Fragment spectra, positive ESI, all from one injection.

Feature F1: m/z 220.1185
Dominant [>50%]: m/z 90.0551 [C3H8NO2+]
Major [15-50%]: m/z 116.0344 [C4H6NO3+ from *C(=O)NCCC(=O)O] / 124.0758 [C7H10NO+ (C2H8O4 lost)] / 184.0971 [C9H14NO3+ (2 H2O lost)] / 202.1075 [C9H16NO4+ (H2O lost)] / 220.1176 [C9H18NO5+ (precursor)]
Minor [4-15%]: m/z 72.0447 [C3H6NO+] / 84.0446 / 85.0650 [C5H9O+] / 86.0966 [C5H12N+] / 95.0492 [C6H7O+] / 98.0238 [C4H4NO2+] / 103.0754 [C5H11O2+ from *C(O)C(C)(C)CO] / 136.0620 / 142.0864 [C7H12NO2+ (C2H6O3 lost)] / 161.0599 / 174.0553 / 192.0658
What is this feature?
[M+H]+ of pantothenic acid (C9H17NO5); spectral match. CC(C)(CO)C(O)C(=O)NCCC(=O)O Isomers are not excluded. Belongs to Organic oxygen compounds > Organooxygen compounds. Elutes at 7.5 min.

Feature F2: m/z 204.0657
Dominant [>50%]: m/z 204.0662 [C11H10NO3+ (precursor)]
Major [15-50%]: m/z 146.0602 [C9H8NO+ (C2H2O2 lost)] / 148.0758 [C9H10NO+ (C2O2 lost)] / 188.0708
Minor [4-15%]: m/z 84.0446 [C4H6NO+] / 96.0445 [C5H6NO+] / 97.0285 [C5H5O2+] / 112.1122 / 114.0551 / 118.0651 [C8H8N+ (C3H2O3 lost)] / 120.0808 [C8H10N+ (C3O3 lost)] / 126.0552 / 129.1386 / 130.0653 [C9H8N+ (C2H2O3 lost)] / 138.0550 [C7H8NO2+ (C4H2O lost)] / 144.0809 / 176.0710 [C10H10NO2+ (CO lost)] / 186.0555 [C11H8NO2+ (H2O lost)]
Annotation?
Composition C11H10NO3+; not identified further. May be an in-source fragment. (p = 1.00). Elutes at 7.5 min.

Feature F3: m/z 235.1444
Dominant [>50%]: m/z 147.0442 [C9H7O2+ (C4H12N2 lost)]
Minor [4-15%]: m/z 72.0811 / 89.1075 [C4H13N2+] / 119.0493 [C8H7O+] / 218.1180 [C13H16NO2+ (NH3 lost)] / 235.1444 [C13H19N2O2+ (precursor)]
Which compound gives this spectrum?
C13H18N2O2, [M+H]+: Coumaroyl putrescin or an isomer (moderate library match). NCCCCNC(=O)C=Cc1ccc(O)cc1. (Cinnamic acids and derivatives). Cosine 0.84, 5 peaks. Elutes at 7.5 min.

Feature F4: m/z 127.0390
Dominant [>50%]: m/z 127.0392 [C6H7O3+ (precursor)]
Major [15-50%]: m/z 71.0495 [C4H7O+ (C2O2 lost)] / 81.0338 [C5H5O+ (CH2O2 lost)] / 99.0442 [C5H7O2+ (CO lost)] / 109.0286 [C6H5O2+ (H2O lost)]
Trace [<4%]: m/z 81.0701 / 83.0493 / 84.9922 [C3HO3+ (C3H6 lost)] / 85.0286 [C4H5O2+ (C2H2O lost)] / 97.0286 / 110.0238
Annotation?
Composition C6H7O3+; not identified further. (p = 1.00). Elutes at 7.5 min.

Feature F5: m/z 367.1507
Dominant [>50%]: m/z 146.0602 [C9H8NO+] / 188.0708 [C11H10NO2+] / 229.0975 [C13H13N2O2+]
Major [15-50%]: m/z 118.0652 [C8H8N+] / 130.0653 [C9H8N+] / 132.0810 [C9H10N+] / 144.0809 [C10H10N+] / 156.0810 [C11H10N+] / 168.0810 [C12H10N+] / 170.0602 [C11H8NO+] / 183.0918 [C12H11N2+] / 258.1124 [C15H16NO3+] / 276.1229 [C15H18NO4+ (C2H5NO3 lost)] / 331.1287 / 332.1129 [C17H18NO6+ (H2O + NH3 lost)] / 349.1399
Minor [4-15%]: m/z 202.0867 [C12H12NO2+] / 218.0662 [C8H12NO6+]
Annotation?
C17H22N2O7, [M+H]+: 1-beta-D-Glucopyranosyl-L-tryptophan or an isomer (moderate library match). NC(Cc1cn(C2OC(CO)C(O)C(O)C2O)c2ccccc12)C(=O)O. Belongs to Nucleoside and nucleotide analogues. Elutes at 7.6 min.

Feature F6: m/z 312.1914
Dominant [>50%]: m/z 312.1915 [C15H26N3O4+ (precursor)]
Major [15-50%]: m/z 110.0714 [C5H8N3+] / 180.0883 / 221.1652 [C13H21N2O+ (C2H5NO3 lost)] / 266.1864 [C14H24N3O2+ (CH2O2 lost)] / 294.1809 [C15H24N3O3+ (H2O lost)]
Minor [4-15%]: m/z 70.0655 [C4H8N+] / 72.0811 [C4H10N+] / 81.0450 [C4H5N2+] / 84.0810 [C5H10N+] / 86.0966 [C5H12N+] / 95.0604 [C5H7N2+] / 107.0605 [C6H7N2+] / 120.0809 [C8H10N+] / 125.0710 [C6H9N2O+] / 152.0821 [C7H10N3O+] / 156.0770 [C6H10N3O2+] / 248.1759 [C14H22N3O+ (CH2O2 + H2O lost)]
Identity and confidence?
C15H26N3O4+; most likely C15H25N3O4 as [M+H]+. No structure assigned. Likely class: Carboxylic acids and derivatives. (p = 0.93). Elutes at 7.6 min.
Chance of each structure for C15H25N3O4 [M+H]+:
  CCCCCC1OC(O)CC1n1cnc(CC(N)C(=O)O)c1: 0.19
  other: 0.81

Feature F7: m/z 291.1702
Dominant [>50%]: m/z 177.0549 [C10H9O3+]
Major [15-50%]: m/z 145.0286 [C9H5O2+] / 291.1697 [C16H23N2O3+ (precursor)]
Minor [4-15%]: m/z 70.0655 / 72.0811 [C4H10N+] / 98.0965 [C6H12N+] / 115.1231 [C6H15N2+] / 117.0336 [C8H5O+]
Trace [<4%]: m/z 102.0915 / 202.1076 / 273.1234
Best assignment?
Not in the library, but it fragments like Feruloylputrescine (COc1cc(C=CC(=O)NCCCCN)ccc1O) offset by +26.0157 = +C2H2. That gives C16H22N2O3 ([M+H]+). Most simply C2H2 more (two carbons and a double bond), position undetermined. The formula is firmer than the structure. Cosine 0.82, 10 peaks. Elutes at 7.7 min.

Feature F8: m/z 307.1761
Dominant [>50%]: m/z 177.0548 [C10H9O3+] / 307.1761 [C15H23N4O3+ (precursor)]
Major [15-50%]: m/z 114.1027 [C5H12N3+] / 145.0286 [C9H5O2+] / 163.0392
Minor [4-15%]: m/z 70.0655 / 72.0811 [C4H10N+] / 86.0966 / 117.0336 / 128.1183 / 131.1292 [C5H15N4+] / 234.1126 / 290.1496
Trace [<4%]: m/z 115.0868 / 129.1023 / 233.1290 / 248.1282
Best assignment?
[M+H]+ of C15H22N4O3. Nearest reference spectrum Feruloyl agmatine, COc1cc(C=CC(=O)NCCCCN=C(N)N)ccc1O; the fit is partial, so an isomer is as likely. Compound class: Phenylpropanoids and polyketides > Cinnamic acids and derivatives. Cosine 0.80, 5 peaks. Elutes at 7.7 min.

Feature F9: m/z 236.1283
Dominant [>50%]: m/z 190.1227 [C12H16NO+ (CH2O2 lost)]
Major [15-50%]: m/z 119.0730 [C8H9N+•] / 236.1281 [C13H18NO3+ (precursor)]
Minor [4-15%]: m/z 70.0654 [C4H8N+] / 87.0680 / 91.0543 [C7H7+] / 120.0808 [C8H10N+] / 172.1122 [C12H14N+ (CH2O2 + H2O lost)]
Trace [<4%]: m/z 86.0966 / 103.0543 / 131.0857
Identity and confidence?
Composition C13H18NO3+; not identified further. Likely class: Carboxylic acids and derivatives. (p = 1.00). Elutes at 7.7 min.

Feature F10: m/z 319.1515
Dominant [>50%]: m/z 277.1292 [C13H17N4O3+ (CH2N2 lost)] / 302.1245 [C14H16N5O3+ (NH3 lost)] / 319.1513 [C14H19N6O3+ (precursor)]
Major [15-50%]: m/z 231.0765 [C12H11N2O3+ (C2H8N4 lost)] / 259.1188 [C13H15N4O2+ (CH4N2O lost)]
Minor [4-15%]: m/z 70.0654 [C4H8N+] / 111.0553 [C5H7N2O+] / 132.0444 [C8H6NO+] / 187.0869 [C11H11N2O+] / 233.1400 [C12H17N4O+ (C2H2N2O2 lost)] / 284.1132 [C14H14N5O2+ (H2O + NH3 lost)]
Trace [<4%]: m/z 110.0713 / 113.0710 / 134.0602 / 150.0551 / 151.0616 / 230.0927 / 257.1032
Identity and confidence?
Formula only (level 4): C14H18N6O3, [M+H]+. Elutes at 7.7 min.

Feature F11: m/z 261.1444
Dominant [>50%]: m/z 86.0965 [C5H12N+]
Major [15-50%]: m/z 84.0445 [C4H6NO+] / 132.1020 [C6H14NO2+]
Minor [4-15%]: m/z 120.0808 / 130.0499 [C5H8NO3+] / 170.1174 [C9H16NO2+ (C2H5NO3 lost)] / 198.1125 [C10H16NO3+ (CH5NO2 lost)] / 244.1180 [C11H18NO5+ (NH3 lost)]
Trace [<4%]: m/z 84.0809
What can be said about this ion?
[M+H]+ of gamma-Glutamylleucine (C11H20N2O5); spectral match. CC(C)CC(NC(=O)CCC(N)C(=O)O)C(=O)O No standard was run, so an isomer is possible. Belongs to Organic acids and derivatives > Carboxylic acids and derivatives. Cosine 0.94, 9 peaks. Elutes at 7.7 min.

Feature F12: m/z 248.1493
Dominant [>50%]: m/z 134.0812 [C5H12NO3+]
Major [15-50%]: m/z 70.0654 [C4H8N+] / 71.0495 [C4H7O+] / 177.0547 / 230.1388 [C11H20NO4+ (H2O lost)] / 248.1497 [C11H22NO5+ (precursor)]
Minor [4-15%]: m/z 86.0965 [C5H12N+] / 88.0758 [C4H10NO+] / 97.0648 [C6H9O+] / 110.0713 / 116.0707 [C5H10NO2+] / 117.0547 [C5H9O3+] / 145.0284 / 156.0769 / 184.1333 [C10H18NO2+ (CH2O2 + H2O lost)] / 202.1437 [C10H20NO3+ (CH2O2 lost)]
Trace [<4%]: m/z 73.0651 / 115.0754
What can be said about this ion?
C11H22NO5+; most likely C11H21NO5 as [M+H]+. No structure assigned. (p = 0.99). Elutes at 7.7 min.

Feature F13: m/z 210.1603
Dominant [>50%]: m/z 95.0604 [C5H7N2+] / 112.0869 [C5H10N3+ (C6H10O lost)]
Major [15-50%]: m/z 210.1602 [C11H20N3O+ (precursor)]
Minor [4-15%]: m/z 192.1495 [C11H18N3+ (H2O lost)]
Trace [<4%]: m/z 71.0858
Identity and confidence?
C11H20N3O+; most likely C11H19N3O as [M+H]+. No structure assigned. Likely class: Fatty Acyls. (p = 1.00). Elutes at 7.7 min.

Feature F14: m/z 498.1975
Dominant [>50%]: m/z 177.0546 [C10H9O3+]
Major [15-50%]: m/z 142.0863 [C7H12NO2+] / 145.0284 [C9H5O2+]
Minor [4-15%]: m/z 117.0334 [C8H5O+] / 125.0597 [C7H9O2+] / 160.0968 [C7H14NO3+] / 321.0966 [C16H17O7+] / 339.1075 [C16H19O8+]
Which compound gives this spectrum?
Composition C23H32NO11+; not identified further. Likely class: Cinnamic acids and derivatives. (p = 0.95). Elutes at 7.7 min.

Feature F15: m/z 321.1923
Dominant [>50%]: m/z 177.0547 [C10H9O3+] / 321.1920 [C16H25N4O3+ (precursor)]
Major [15-50%]: m/z 128.1182 [C6H14N3+] / 145.0285 [C9H5O2+]
Minor [4-15%]: m/z 72.0811 / 114.1026 [C5H12N3+] / 117.0335 [C8H5O+] / 247.1439 [C14H19N2O2+ (C2H6N2O lost)] / 248.1280 [C14H18NO3+ (C2H7N3 lost)] / 265.1545 / 304.1649 [C16H22N3O3+ (NH3 lost)]
Trace [<4%]: m/z 129.1022 [C6H13N2O+] / 290.1494 [C15H20N3O3+ (CH5N lost)]
Best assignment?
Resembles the [M+H]+ spectrum of Feruloyl agmatine (COc1cc(C=CC(=O)NCCCCN=C(N)N)ccc1O, m/z 307.1765); the precursor differs by +CH2. Ion C16H25N4O3+, neutral C16H24N4O3. The link is tentative. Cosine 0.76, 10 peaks. Elutes at 7.7 min.

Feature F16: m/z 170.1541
Dominant [>50%]: m/z 170.1540 [C10H20NO+ (precursor)]
Major [15-50%]: m/z 71.0858 [C5H11+ (C5H9NO lost)] / 99.0805 [C6H11O+ (C4H9N lost)]
Minor [4-15%]: m/z 72.0811 [C4H10N+ (C6H10O lost)] / 84.0808 [C5H10N+ (C5H10O lost)] / 116.1071 [C6H14NO+ (C4H6 lost)] / 121.0648 / 124.0757 / 128.0705 / 128.1071 [C7H14NO+ (C3H6 lost)] / 142.0862 / 152.0704
Trace [<4%]: m/z 84.0447 [C4H6NO+ (C6H14 lost)] / 98.9754 / 110.0604 / 112.1121 [C7H14N+ (C3H6O lost)] / 114.0547 / 134.9964
What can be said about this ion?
Composition C10H20NO+; not identified further. (p = 1.00). Elutes at 7.8 min.

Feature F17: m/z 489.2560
Dominant [>50%]: m/z 72.0811 [C4H10N+] / 162.0762 [C6H12NO4+] / 229.1184 [C10H17N2O4+] / 261.1443 [C11H21N2O5+]
Major [15-50%]: m/z 84.0445 [C4H6NO+] / 86.0965 [C5H12N+] / 102.0550 [C4H8NO2+] / 144.0656 [C6H10NO3+] / 201.1234 [C9H17N2O3+]
Minor [4-15%]: m/z 70.0655 [C4H8N+] / 84.0809 [C5H10N+] / 129.1022 [C6H13N2O+] / 130.0499 [C5H8NO3+] / 183.1130 [C9H15N2O2+] / 213.1234 [C10H17N2O3+] / 243.1343 [C11H19N2O4+] / 328.1863 [C15H26N3O5+]
Trace [<4%]: m/z 116.0706
Annotation?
C21H37N4O9+; most likely C21H36N4O9 as [M+H]+. No structure assigned. (p = 1.00). Elutes at 7.8 min.

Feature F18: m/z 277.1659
Dominant [>50%]: m/z 147.0442 [C9H7O2+] / 277.1656 [C14H21N4O2+ (precursor)]
Major [15-50%]: m/z 114.1027 [C5H12N3+]
Minor [4-15%]: m/z 70.0655 / 72.0811 [C4H10N+] / 86.0965 / 110.0714 / 115.0867 [C5H11N2O+] / 119.0493 [C8H7O+] / 136.0758 / 156.0770 / 217.1339 [C13H17N2O+ (CH4N2O lost)] / 218.1179 [C13H16NO2+ (CH5N3 lost)] / 260.1392 [C14H18N3O2+ (NH3 lost)]
Trace [<4%]: m/z 143.1182
Best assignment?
Formula C14H20N4O2, ion [M+H]+. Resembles Coumaroyl agmatine (NC(N)=NCCCCNC(=O)C=Cc1ccc(O)cc1) but not peak for peak; possibly an isomer. Compound class: Phenylpropanoids and polyketides > Cinnamic acids and derivatives. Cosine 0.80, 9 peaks. Elutes at 7.8 min.

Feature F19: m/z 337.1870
Dominant [>50%]: m/z 177.0548 [C10H9O3+] / 307.1760 [C15H23N4O3+ (CH2O lost)]
Major [15-50%]: m/z 114.1027 [C5H12N3+] / 145.0285 [C9H5O2+]
Minor [4-15%]: m/z 115.0867 [C5H11N2O+] / 130.0499 [C5H8NO3+] / 247.1441 [C14H19N2O2+ (C2H6N2O2 lost)] / 248.1282 [C14H18NO3+ (C2H7N3O lost)] / 290.1496 [C15H20N3O3+ (CH5NO lost)] / 319.1763 [C16H23N4O3+ (H2O lost)]
Trace [<4%]: m/z 72.0811
What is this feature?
C16H25N4O4+; most likely C16H24N4O4 as [M+H]+. No structure assigned. Likely class: Cinnamic acids and derivatives. (p = 0.96). Elutes at 7.8 min.

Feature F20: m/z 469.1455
Dominant [>50%]: m/z 146.0602 [C9H8NO+]
Major [15-50%]: m/z 70.0291 [C3H4NO+] / 174.0552 [C10H8NO2+] / 188.0707 [C11H10NO2+] / 307.0921 [C14H15N2O6+]
Minor [4-15%]: m/z 70.0655 [C4H8N+] / 85.0286 [C4H5O2+] / 88.0394 [C3H6NO2+] / 134.0448 [C4H8NO4+] / 160.0759 [C10H10NO+] / 192.0655 [C10H10NO3+] / 212.0708 [C13H10NO2+] / 216.0658 [C12H10NO3+] / 229.1548 / 261.0869 [C13H13N2O4+] / 289.0816 [C14H13N2O5+] / 349.1032 [C16H17N2O7+]
Trace [<4%]: m/z 303.0975
Best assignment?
C20H25N2O11+; most likely C20H24N2O11 as [M+H]+. No structure assigned. (p = 1.00). Elutes at 7.8 min.
Chance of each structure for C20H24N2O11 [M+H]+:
  O=C(O)CC(NC(=O)CC1C(=O)N(C2OC(CO)C(O)C(O)C2O)c2ccccc21)C(=O)O: 0.19
  other: 0.81

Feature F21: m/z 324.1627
Dominant [>50%]: m/z 192.1020 [C11H14NO2+] / 203.1433 [C14H19O+]
Major [15-50%]: m/z 70.0654 [C4H8N+] / 81.0701 [C6H9+] / 105.0700 [C8H9+] / 119.0856 [C9H11+] / 121.0648 [C8H9O+] / 131.0856 [C10H11+] / 143.0855 [C11H11+] / 145.1012 [C11H13+] / 147.0805 [C10H11O+] / 157.1013 [C12H13+] / 175.1483 [C13H19+] / 185.1325 [C14H17+] / 201.1274 [C14H17O+] / 207.1204 [C13H19S+] / 235.1154 [C14H19OS+ (C3H7NO2 lost)] / 307.1354 [C17H23O3S+ (NH3 lost)]
Best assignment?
Ion formula probably C17H26NO3S+. (p = 0.88). Elutes at 7.8 min.

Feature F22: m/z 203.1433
Dominant [>50%]: m/z 121.0648 [C8H9O+ (C6H10 lost)] / 203.1432 [C14H19O+ (precursor)]
Major [15-50%]: m/z 95.0856 [C7H11+] / 105.0699 [C8H9+ (C6H10O lost)] / 119.0856 [C9H11+ (C5H8O lost)] / 145.1012 [C11H13+ (C3H6O lost)] / 147.0805 [C10H11O+ (C4H8 lost)] / 175.1482 [C13H19+ (CO lost)]
Minor [4-15%]: m/z 81.0700 [C6H9+] / 91.0543 [C7H7+] / 93.0699 [C7H9+] / 112.1121 / 133.1012 [C10H13+ (C4H6O lost)] / 143.0856 [C11H11+ (C3H8O lost)] / 157.1013 [C12H13+ (C2H6O lost)] / 161.0962 [C11H13O+ (C3H6 lost)] / 161.1325 [C12H17+ (C2H2O lost)] / 185.1325 [C14H17+ (H2O lost)]
Which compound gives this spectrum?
Composition C14H19O+; not identified further. (p = 1.00) Possibly an in-source product of F21. Elutes at 7.9 min.

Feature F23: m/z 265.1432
Dominant [>50%]: m/z 105.0700 [C8H9+] / 119.0857 [C9H11+] / 121.0649 [C8H9O+] / 135.0805 [C9H11O+] / 147.0805 [C10H11O+] / 159.0807 [C11H11O+] / 159.1170 [C12H15+] / 161.0963 [C11H13O+] / 175.0755 [C11H11O2+ (C4H10O2 lost)] / 175.1118 [C12H15O+ (C3H6O3 lost)] / 187.1118 [C13H15O+ (C2H6O3 lost)] / 203.1068 [C13H15O2+ (C2H6O2 lost)] / 247.1328 [C15H19O3+ (H2O lost)] / 265.1433 [C15H21O4+ (precursor)]
Major [15-50%]: m/z 95.0492 [C6H7O+] / 131.0857 [C10H11+] / 165.0912 [C10H13O2+] / 201.1272 [C14H17O+ (CH2O2 + H2O lost)]
Best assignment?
Composition C15H21O4+; not identified further. (p = 1.00). Elutes at 7.9 min.

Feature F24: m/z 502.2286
Dominant [>50%]: m/z 135.0805 [C9H11O+]
Major [15-50%]: m/z 125.0598 [C7H9O2+] / 142.0864 [C7H12NO2+] / 160.0970 [C7H14NO3+] / 163.0755 [C10H11O2+] / 181.0860 [C10H13O3+]
Minor [4-15%]: m/z 70.0655 [C4H8N+] / 79.0545 [C6H7+] / 81.0337 [C5H5O+] / 86.0966 [C5H12N+] / 98.0602 [C5H8NO+] / 107.0856 [C8H11+] / 117.0698 [C9H9+] / 325.1284 [C16H21O7+] / 343.1393 [C16H23O8+] / 502.2278 [C23H36NO11+ (precursor)]
Trace [<4%]: m/z 72.0812 / 484.2181
Which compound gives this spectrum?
Ion formula probably C23H36NO11+. (p = 0.66). Elutes at 7.9 min.

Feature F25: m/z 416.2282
Dominant [>50%]: m/z 202.1075 [C9H16NO4+] / 216.1233 [C10H18NO4+] / 416.2283 [C20H34NO8+ (precursor)]
Major [15-50%]: m/z 81.0701 [C6H9+] / 84.0809 [C5H10N+] / 99.0441 [C5H7O2+] / 102.0914 [C5H12NO+] / 115.0390 [C5H7O3+] / 123.1169 [C9H15+] / 145.0497 [C6H9O4+] / 159.0654 [C7H11O4+]
Minor [4-15%]: m/z 70.0654 [C4H8N+] / 72.0811 [C4H10N+] / 86.0965 [C5H12N+] / 95.0856 [C7H11+] / 101.0234 [C4H5O3+] / 176.0917 [C7H14NO4+] / 242.1389 [C12H20NO4+]
What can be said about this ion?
C20H34NO8+; most likely C20H33NO8 as [M+H]+. No structure assigned. (p = 0.94). Elutes at 7.9 min.

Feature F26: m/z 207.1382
Dominant [>50%]: m/z 95.0856 [C7H11+] / 123.0805 [C8H11O+ (C5H8O lost)] / 149.0962 [C10H13O+ (C3H6O lost)]
Major [15-50%]: m/z 105.0699 [C8H9+] / 107.0856 [C8H11+] / 119.0856 [C9H11+ (C4H8O2 lost)] / 121.1012 [C9H13+ (C4H6O2 lost)] / 147.1169 [C11H15+ (C2H4O2 lost)] / 161.1327 [C12H17+ (CH2O2 lost)] / 189.1274 [C13H17O+ (H2O lost)] / 207.1380 [C13H19O2+ (precursor)]
Minor [4-15%]: m/z 91.0543 [C7H7+] / 93.0699 [C7H9+] / 119.0492 [C8H7O+ (C5H12O lost)] / 133.1012 [C10H13+ (C3H6O2 lost)] / 147.0805 [C10H11O+ (C3H8O lost)] / 165.1275 [C11H17O+ (C2H2O lost)] / 175.0391
Identity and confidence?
Composition C13H19O2+; not identified further. (p = 1.00). Elutes at 8.0 min.
Chance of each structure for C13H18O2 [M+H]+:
  4-Oxo-b-ionone, CC(=O)C=CC1=C(C)C(=O)CCC1(C)C: 0.08
  3,5,5-trimethyl-4-[(E)-3-oxobut-1-enyl]cyclohex-2-en-1-one, CC(=O)C=CC1C(C)=CC(=O)CC1(C)C: 0.05
  other: 0.87

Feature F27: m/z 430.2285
Dominant [>50%]: m/z 85.0285 [C4H5O2+] / 145.0496 [C6H9O4+]
Major [15-50%]: m/z 97.0285 [C5H5O2+] / 127.0390 [C6H7O3+] / 163.0601 [C6H11O5+]
Minor [4-15%]: m/z 81.0337 [C5H5O+] / 91.0390 [C3H7O3+] / 99.0441 [C5H7O2+] / 109.0285 [C6H5O2+]
Trace [<4%]: m/z 86.0965 / 163.0395
Annotation?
C17H36NO11+; most likely C17H32O11 as [M+NH4]+. No structure assigned. Likely class: Fatty Acyls. (p = 0.93). Elutes at 8.0 min.
Chance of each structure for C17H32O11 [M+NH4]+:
  CCCCCOC1OC(CO)C(OC2OC(CO)C(O)C(O)C2O)C(O)C1O: 0.07
  CCCC(C)OC1OC(COC2OC(CO)C(O)C(O)C2O)C(O)C(O)C1O: 0.04
  Isopentyl gentiobioside, CC(C)CCOC1OC(COC2OC(CO)C(O)C(O)C2O)C(O)C(O)C1O: 0.03
  other: 0.86

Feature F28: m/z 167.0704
Dominant [>50%]: m/z 167.0704 [C9H11O3+ (precursor)]
Major [15-50%]: m/z 125.0598 [C7H9O2+ (C2H2O lost)]
Minor [4-15%]: m/z 110.0363 [C6H6O2+•] / 111.0444 [C6H7O2+ (C3H4O lost)]
Trace [<4%]: m/z 79.0544 [C6H7+ (C3H4O3 lost)] / 81.0701 [C6H9+ (C3H2O3 lost)] / 84.9598 / 93.0698 [C7H9+ (C2H2O3 lost)] / 105.0701 / 107.0493 [C7H7O+ (C2H4O2 lost)] / 107.0856 / 121.0648 [C8H9O+ (CH2O2 lost)] / 121.0841 / 121.1013 / 149.0963
What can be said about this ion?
Composition C9H11O3+; not identified further. (p = 1.00). Elutes at 8.0 min.

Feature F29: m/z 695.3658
Dominant [>50%]: m/z 222.1127 [C12H16NO3+] / 695.3658 [C37H51N4O9+ (precursor)]
Major [15-50%]: m/z 123.0441 [C7H7O2+] / 165.0547 [C9H9O3+] / 293.1856 [C16H25N2O3+]
Minor [4-15%]: m/z 100.0758 [C5H10NO+] / 112.1121 [C7H14N+] / 221.1288 [C12H17N2O2+]
What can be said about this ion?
Composition C37H51N4O9+; not identified further. Likely class: Phenols. (p = 0.99). Elutes at 8.0 min.

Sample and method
Species: Solanum lycopersicum
MS platform: Q Exactive
Study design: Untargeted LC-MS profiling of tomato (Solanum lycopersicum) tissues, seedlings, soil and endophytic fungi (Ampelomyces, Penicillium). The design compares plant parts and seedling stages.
This injection: method: Scherzo column, positive ESI, Q Exactive; material: Mesocarp; extract: methanol-water (1:1)
Dataset: Tomato Endophyte Positive Mode
Repository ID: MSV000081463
